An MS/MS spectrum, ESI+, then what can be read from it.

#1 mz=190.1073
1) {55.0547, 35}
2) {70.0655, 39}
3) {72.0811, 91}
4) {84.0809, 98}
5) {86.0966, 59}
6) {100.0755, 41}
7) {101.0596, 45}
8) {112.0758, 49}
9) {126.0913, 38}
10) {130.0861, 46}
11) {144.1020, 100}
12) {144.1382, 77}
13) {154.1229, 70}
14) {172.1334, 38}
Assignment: The ion is C8H16NO4+. Confidence 1.00. Observed at 27 s.
Fragment ions: 55.0547 = C4H7+ | 70.0655 = C4H8N+ | 72.0811 = C4H10N+ | 84.0809 = C5H10N+ | 86.0966 = C5H12N+ | 100.0755 = C5H10NO+ (loss of C3H6O3) | 101.0596 = C5H9O2+ (loss of C3H7NO2) | 112.0758 = C6H10NO+ (loss of C2H6O3) | 126.0913 = C7H12NO+ (loss of CH2O2 + H2O) | 130.0861 = C6H12NO2+ (loss of C2H4O2) | 144.1020 = C7H14NO2+ (loss of CH2O2)

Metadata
Source: Mus musculus
Mass spectrometer: Q Exactive
Preparation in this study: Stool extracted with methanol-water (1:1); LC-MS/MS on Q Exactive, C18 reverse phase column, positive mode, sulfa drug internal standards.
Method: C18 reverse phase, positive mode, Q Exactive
Sleep: sleep deprivation
Material: stool
Strain: C57BL/6N
Treatment: BBS (control)
Time: post stress
Extract: methanol-water (1:1)
Latitude and longitude as deposited: 42.06 N, 87.67 W
Data set: ONR Primary - Stool
Repository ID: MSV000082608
